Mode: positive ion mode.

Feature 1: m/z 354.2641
74.060 <71>,
81.070 <23> (C6H9+),
90.977 <22>,
93.070 <27> (C7H9+),
95.086 <76> (C7H11+),
99.044 <20> (C5H7O2+),
119.086 <23> (C9H11+),
149.133 <32> (C11H17+),
163.112 <21> (C11H15O+ loss of C9H21NO3),
193.123 <56> (C12H17O2+ loss of C8H19NO2),
207.138 <26> (C13H19O2+ loss of C7H17NO2),
301.217 <43> (C20H29O2+ loss of 2 H2O + NH3),
319.227 <100> (C20H31O3+ loss of H2O + NH3),
320.230 <19>
The ion is C20H36NO4+. Estimated probability 1.00. It comes off at 5.3 min.

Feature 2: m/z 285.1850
81.070 <11> (C6H9+),
157.101 <16> (C12H13+ loss of C7H12O2),
169.102 <12> (C13H13+ loss of C6H12O2),
171.117 <17> (C13H15+ loss of C6H10O2),
183.117 <12> (C14H15+ loss of C5H10O2),
199.149 <12> (C15H19+ loss of C4H6O2),
223.148 <15> (C17H19+ loss of C2H6O2),
225.164 <95> (C17H21+ loss of C2H4O2),
226.167 <16>,
239.180 <27> (C18H23+ loss of CH2O2),
240.183 <11>,
249.164 <42> (C19H21+ loss of 2 H2O),
267.175 <36> (C19H23O+ loss of H2O),
285.185 <100> (precursor)
The ion is C19H25O2+. Estimated probability 1.00. It comes off at 5.0 min.

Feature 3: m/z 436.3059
145.101 <13> (C11H13+),
157.101 <13> (C12H13+),
159.117 <16> (C12H15+),
173.133 <57> (C13H17+),
199.149 <100> (C15H19+),
200.152 <15>,
201.164 <25> (C15H21+),
223.149 <15> (C17H19+),
225.164 <58> (C17H21+),
239.180 <15> (C18H23+ loss of C7H19NO5),
243.174 <40> (C17H23O+ loss of C8H19NO4),
249.164 <21>,
267.174 <24>,
285.185 <37>
[M+NH4]+, C25H38O5, CCC(C)(C)C(=O)OC1CC(C)C=C2C=CC(C)C(CCC3CC(O)CC(=O)O3)C21, Simvastatin [level 2]. It comes off at 5.5 min.

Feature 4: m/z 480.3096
62.061 <50> (C2H8NO+),
67.055 <15> (C5H7+),
69.070 <16> (C5H9+),
81.070 <18> (C6H9+),
95.086 <25> (C7H11+),
109.101 <16> (C8H13+),
110.060 <16> (C6H8NO+),
147.117 <28> (C11H15+),
161.132 <15> (C12H17+),
165.091 <20> (C10H13O2+),
308.294 <17> (C20H38NO+ loss of C3H9O6P),
325.253 <21>,
339.289 <100> (C21H39O3+ loss of C2H8NO4P),
340.293 <21>
Level 3: LPE 18:1 | C23H46NO7P | [M+H]+. It comes off at 5.4 min.

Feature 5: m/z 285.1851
80.948 <35>,
90.977 <16>,
169.101 <19> (C13H13+ loss of C6H12O2),
171.117 <20> (C13H15+ loss of C6H10O2),
185.133 <12> (C14H17+ loss of C5H8O2),
199.149 <27> (C15H19+ loss of C4H6O2),
223.148 <21> (C17H19+ loss of C2H6O2),
225.164 <74> (C17H21+ loss of C2H4O2),
226.168 <21>,
239.180 <28> (C18H23+ loss of CH2O2),
249.164 <43> (C19H21+ loss of 2 H2O),
267.174 <39> (C19H23O+ loss of H2O),
268.300 <31>,
285.185 <100> (precursor)
The ion is C19H25O2+. Estimated probability 1.00. It comes off at 5.5 min.

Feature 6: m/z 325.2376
67.055 <9> (C5H7+),
71.086 <30> (C5H11+),
81.070 <19> (C6H9+),
95.086 <17> (C7H11+),
99.081 <19> (C6H11O+),
109.065 <10> (C7H9O+),
109.102 <9> (C8H13+),
165.128 <57> (C11H17O+ loss of C8H16O3),
181.159 <15> (C12H21O+ loss of C7H12O3),
261.222 <19> (C18H29O+ loss of CH2O2 + H2O),
289.216 <55> (C19H29O2+ loss of 2 H2O),
290.221 <11>,
307.227 <100> (C19H31O3+ loss of H2O),
308.231 <20>
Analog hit: FA 18:2;O | [M+H]+ | delta +27.9949 | +CO. (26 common, 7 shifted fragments) Formula C19H32O4, [M+H]+. The scaffold is a hypothesis. It comes off at 5.3 min.

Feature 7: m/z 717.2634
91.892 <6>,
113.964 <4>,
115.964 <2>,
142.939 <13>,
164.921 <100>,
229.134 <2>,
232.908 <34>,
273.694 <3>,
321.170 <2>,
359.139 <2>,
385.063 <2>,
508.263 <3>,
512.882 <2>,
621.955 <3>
No annotation. It comes off at 5.2 min.

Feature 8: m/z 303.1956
89.023 <42> (C3H5O3+),
90.977 <42>,
145.101 <24> (C11H13+ loss of C8H14O3),
159.117 <35> (C12H15+ loss of C7H12O3),
173.133 <24> (C13H17+ loss of C6H10O3),
199.149 <66> (C15H19+ loss of C4H8O3),
201.164 <70> (C15H21+ loss of C4H6O3),
215.180 <100> (C16H23+ loss of C3H4O3),
225.164 <43> (C17H21+ loss of C2H6O3),
243.174 <34> (C17H23O+ loss of C2H4O2),
249.164 <27> (C19H21+ loss of 3 H2O),
267.175 <34> (C19H23O+ loss of 2 H2O),
285.185 <92> (C19H25O2+ loss of H2O),
303.196 <38> (precursor)
The ion is C19H27O3+. Estimated probability 1.00. It comes off at 5.0 min.

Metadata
Source: Homo sapiens
MS platform: Q Exactive
Study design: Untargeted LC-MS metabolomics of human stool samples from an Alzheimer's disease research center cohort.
Material: stool
Study: U19 Stanford ADRC Samples
Repository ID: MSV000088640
